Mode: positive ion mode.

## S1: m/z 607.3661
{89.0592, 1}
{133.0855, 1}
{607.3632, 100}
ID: Likely formula C28H56O12 ([M+Na]+, ion C28H56NaO12+). Likely class: Fatty Acyls. Another ion of the same compound would help confirm this. Confidence 0.93. Elutes at 493 s.
Fragment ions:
- m/z 607.3632 precursor
- m/z 133.0855 C6H13O3+
- m/z 89.0592 C4H9O2+

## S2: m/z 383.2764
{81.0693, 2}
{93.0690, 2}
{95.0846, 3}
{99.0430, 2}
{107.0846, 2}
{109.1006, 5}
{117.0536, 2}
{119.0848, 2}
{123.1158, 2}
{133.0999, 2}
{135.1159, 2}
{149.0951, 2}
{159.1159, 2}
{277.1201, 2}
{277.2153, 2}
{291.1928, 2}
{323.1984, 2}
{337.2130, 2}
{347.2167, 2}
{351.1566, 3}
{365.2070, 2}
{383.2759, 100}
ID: The ion is C20H40NaO5+. Another ion of the same compound would help confirm this. Confidence 0.95. Elutes at 565 s.
Fragment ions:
- m/z 383.2759 precursor
- m/z 277.2153 C18H29O2+
- m/z 159.1159 C12H15+
- m/z 149.0951 C10H13O+
- m/z 135.1159 C10H15+
- m/z 133.0999 C10H13+
- m/z 123.1158 C9H15+
- m/z 119.0848 C9H11+
- m/z 117.0536 C5H9O3+
- m/z 109.1006 C8H13+
- m/z 107.0846 C8H11+
- m/z 99.0430 C5H7O2+
- m/z 95.0846 C7H11+
- m/z 93.0690 C7H9+
- m/z 81.0693 C6H9+

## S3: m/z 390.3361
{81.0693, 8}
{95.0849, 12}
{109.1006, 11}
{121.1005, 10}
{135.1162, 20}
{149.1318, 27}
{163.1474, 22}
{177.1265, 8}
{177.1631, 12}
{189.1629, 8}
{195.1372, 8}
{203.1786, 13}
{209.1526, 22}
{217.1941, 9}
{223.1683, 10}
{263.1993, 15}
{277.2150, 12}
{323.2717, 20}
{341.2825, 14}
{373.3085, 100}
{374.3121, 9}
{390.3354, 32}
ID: The ion is C25H44NO2+. Likely class: Steroids and steroid derivatives. Confidence 1.00. Elutes at 511 s.
Fragment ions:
- m/z 390.3354 precursor
- m/z 373.3085 C25H41O2+ loss of NH3
- m/z 341.2825 C24H37O+ loss of CH7NO
- m/z 323.2717 C24H35+ loss of CH9NO2
- m/z 277.2150 C18H29O2+
- m/z 263.1993 C17H27O2+
- m/z 223.1683 C14H23O2+
- m/z 217.1941 C16H25+
- m/z 209.1526 C13H21O2+
- m/z 203.1786 C15H23+
- m/z 195.1372 C12H19O2+
- m/z 189.1629 C14H21+
- m/z 177.1631 C13H21+
- m/z 177.1265 C12H17O+
- m/z 163.1474 C12H19+
- m/z 149.1318 C11H17+
- m/z 135.1162 C10H15+
- m/z 121.1005 C9H13+
- m/z 109.1006 C8H13+
- m/z 95.0849 C7H11+
- m/z 81.0693 C6H9+

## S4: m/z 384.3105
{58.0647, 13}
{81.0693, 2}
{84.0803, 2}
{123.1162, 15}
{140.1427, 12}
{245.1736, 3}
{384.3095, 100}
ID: The ion is C22H42NO4+. Confidence 1.00. Elutes at 453 s.
Fragment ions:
- m/z 384.3095 precursor
- m/z 245.1736 C13H25O4+
- m/z 140.1427 C9H18N+
- m/z 123.1162 C9H15+
- m/z 84.0803 C5H10N+
- m/z 81.0693 C6H9+
- m/z 58.0647 C3H8N+

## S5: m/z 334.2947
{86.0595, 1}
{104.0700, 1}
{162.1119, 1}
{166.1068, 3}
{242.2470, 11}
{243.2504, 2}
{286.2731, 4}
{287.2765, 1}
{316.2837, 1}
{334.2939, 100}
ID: Likely formula C18H39NO4 ([M+H]+, ion C18H40NO4+). Likely class: Organonitrogen compounds. Confidence 0.91. Elutes at 450 s.
Fragment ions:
- m/z 334.2939 precursor
- m/z 316.2837 C18H38NO3+ loss of H2O
- m/z 286.2731 C17H36NO2+ loss of CH4O2
- m/z 242.2470 C15H32NO+ loss of C3H8O3
- m/z 166.1068 C6H16NO4+
- m/z 162.1119 C7H16NO3+
- m/z 104.0700 C4H10NO2+
- m/z 86.0595 C4H8NO+
Chance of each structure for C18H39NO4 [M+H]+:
- CCCCCCCCCCCC[N+]([O-])(CCO)CCOCCO (in silico): 12%
- 3-[2,3-dihydroxypropyl(dodecyl)amino]propane-1,2-diol, CCCCCCCCCCCCN(CC(O)CO)CC(O)CO: 11%
- something else: 77%

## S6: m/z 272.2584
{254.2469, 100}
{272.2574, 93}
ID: Likely formula C16H33NO2 ([M+H]+, ion C16H34NO2+). Confidence 0.98. Elutes at 457 s.
Fragment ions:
- m/z 272.2574 precursor
- m/z 254.2469 C16H32NO+ loss of H2O

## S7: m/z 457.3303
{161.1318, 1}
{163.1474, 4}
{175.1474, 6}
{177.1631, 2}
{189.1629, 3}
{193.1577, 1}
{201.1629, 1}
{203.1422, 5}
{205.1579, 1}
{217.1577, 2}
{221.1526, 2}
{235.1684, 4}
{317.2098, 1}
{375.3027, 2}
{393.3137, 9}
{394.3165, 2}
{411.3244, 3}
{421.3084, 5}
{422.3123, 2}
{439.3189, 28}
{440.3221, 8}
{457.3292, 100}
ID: The ion is C29H45O4+. Confidence 1.00. Elutes at 552 s.
Fragment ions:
- m/z 457.3292 precursor
- m/z 439.3189 C29H43O3+ loss of H2O
- m/z 421.3084 C29H41O2+ loss of 2 H2O
- m/z 411.3244 C28H43O2+ loss of CH2O2
- m/z 393.3137 C28H41O+ loss of CH2O2 + H2O
- m/z 375.3027 C28H39+ loss of CH6O4
- m/z 317.2098 C20H29O3+
- m/z 235.1684 C15H23O2+
- m/z 221.1526 C14H21O2+
- m/z 217.1577 C15H21O+
- m/z 205.1579 C14H21O+
- m/z 203.1422 C14H19O+
- m/z 201.1629 C15H21+
- m/z 193.1577 C13H21O+
- m/z 189.1629 C14H21+
- m/z 177.1631 C13H21+
- m/z 175.1474 C13H19+
- m/z 163.1474 C12H19+
- m/z 161.1318 C12H17+

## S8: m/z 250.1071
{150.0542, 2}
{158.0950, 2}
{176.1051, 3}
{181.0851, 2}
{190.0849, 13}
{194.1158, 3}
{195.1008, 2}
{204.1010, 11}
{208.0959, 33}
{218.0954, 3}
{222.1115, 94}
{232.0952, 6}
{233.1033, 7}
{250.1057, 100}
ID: The ion is C13H16NO4+. Confidence 0.99. Elutes at 462 s.
Fragment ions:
- m/z 250.1057 precursor
- m/z 232.0952 C13H14NO3+ loss of H2O
- m/z 222.1115 C12H16NO3+ loss of CO
- m/z 208.0959 C11H14NO3+ loss of C2H2O
- m/z 204.1010 C12H14NO2+ loss of CH2O2
- m/z 190.0849 C11H12NO2+ loss of C2H4O2

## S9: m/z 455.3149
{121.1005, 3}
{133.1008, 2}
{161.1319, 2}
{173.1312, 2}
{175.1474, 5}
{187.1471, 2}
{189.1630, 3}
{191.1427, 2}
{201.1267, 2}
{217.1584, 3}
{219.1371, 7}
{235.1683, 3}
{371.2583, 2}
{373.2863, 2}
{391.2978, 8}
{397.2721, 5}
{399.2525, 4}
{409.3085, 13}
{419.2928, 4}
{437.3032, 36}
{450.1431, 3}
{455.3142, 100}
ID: The ion is C29H43O4+. Confidence 0.99. Elutes at 570 s.
Fragment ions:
- m/z 455.3142 precursor
- m/z 437.3032 C29H41O3+ loss of H2O
- m/z 419.2928 C29H39O2+ loss of 2 H2O
- m/z 409.3085 C28H41O2+ loss of CH2O2
- m/z 397.2721 C26H37O3+ loss of C3H6O
- m/z 391.2978 C28H39O+ loss of CH2O2 + H2O
- m/z 373.2863 C28H37+ loss of CH6O4
- m/z 235.1683 C15H23O2+
- m/z 219.1371 C14H19O2+
- m/z 217.1584 C15H21O+
- m/z 201.1267 C14H17O+
- m/z 191.1427 C13H19O+
- m/z 189.1630 C14H21+
- m/z 187.1471 C14H19+
- m/z 175.1474 C13H19+
- m/z 173.1312 C13H17+
- m/z 161.1319 C12H17+
- m/z 133.1008 C10H13+
- m/z 121.1005 C9H13+

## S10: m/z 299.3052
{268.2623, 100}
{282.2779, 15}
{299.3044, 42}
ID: Likely formula C18H38N2O ([M+H]+, ion C18H39N2O+). Confidence 1.00. Elutes at 500 s.
Fragment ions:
- m/z 299.3044 precursor
- m/z 282.2779 C18H36NO+ loss of NH3
- m/z 268.2623 C17H34NO+ loss of CH5N
Chance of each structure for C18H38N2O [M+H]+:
- N-[3-(methylamino)propyl]tetradecanamide, CCCCCCCCCCCCCC(=O)NCCCNC: 44%
- something else: 56%

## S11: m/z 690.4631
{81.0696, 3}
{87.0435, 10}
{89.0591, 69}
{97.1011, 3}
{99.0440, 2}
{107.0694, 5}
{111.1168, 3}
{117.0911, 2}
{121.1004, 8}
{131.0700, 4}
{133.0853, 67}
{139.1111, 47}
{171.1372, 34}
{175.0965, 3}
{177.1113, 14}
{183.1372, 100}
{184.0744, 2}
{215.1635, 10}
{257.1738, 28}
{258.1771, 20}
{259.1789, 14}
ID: Likely formula C32H64O14 ([M+NH4]+, ion C32H68NO14+). Confidence 0.96. Elutes at 496 s.
Fragment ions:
- m/z 257.1738 C14H25O4+
- m/z 215.1635 C12H23O3+
- m/z 183.1372 C11H19O2+
- m/z 177.1113 C8H17O4+
- m/z 171.1372 C10H19O2+
- m/z 139.1111 C9H15O+
- m/z 133.0853 C6H13O3+
- m/z 131.0700 C6H11O3+
- m/z 121.1004 C9H13+
- m/z 107.0694 C4H11O3+
- m/z 89.0591 C4H9O2+
- m/z 87.0435 C4H7O2+

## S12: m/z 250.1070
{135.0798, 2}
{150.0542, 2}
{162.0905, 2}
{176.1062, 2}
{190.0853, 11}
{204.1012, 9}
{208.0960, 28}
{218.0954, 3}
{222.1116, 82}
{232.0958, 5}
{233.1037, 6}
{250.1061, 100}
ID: The ion is C13H16NO4+. Confidence 0.99. Elutes at 531 s.
Fragment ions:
- m/z 250.1061 precursor
- m/z 232.0958 C13H14NO3+ loss of H2O
- m/z 222.1116 C12H16NO3+ loss of CO
- m/z 208.0960 C11H14NO3+ loss of C2H2O
- m/z 204.1012 C12H14NO2+ loss of CH2O2
- m/z 190.0853 C11H12NO2+ loss of C2H4O2

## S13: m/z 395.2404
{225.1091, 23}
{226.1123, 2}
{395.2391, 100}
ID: The ion is C20H36NaO6+. Confidence 0.98. Elutes at 611 s.
Fragment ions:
- m/z 395.2391 precursor
- m/z 225.1091 C10H18NaO4+

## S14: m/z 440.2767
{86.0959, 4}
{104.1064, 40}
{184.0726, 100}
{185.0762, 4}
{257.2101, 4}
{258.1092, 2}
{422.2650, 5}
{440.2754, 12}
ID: Level 3: LPC 12:0 | C20H42NO7P | [M+H]+. Elutes at 463 s.
Fragment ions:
- m/z 440.2754 precursor
- m/z 422.2650 C20H41NO6P+ loss of H2O
- m/z 257.2101 C15H29O3+
- m/z 184.0726 C5H15NO4P+
- m/z 104.1064 C5H14NO+

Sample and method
Source given for the study: environmental samples
Acquired on: LTQ Orbitrap Elite
This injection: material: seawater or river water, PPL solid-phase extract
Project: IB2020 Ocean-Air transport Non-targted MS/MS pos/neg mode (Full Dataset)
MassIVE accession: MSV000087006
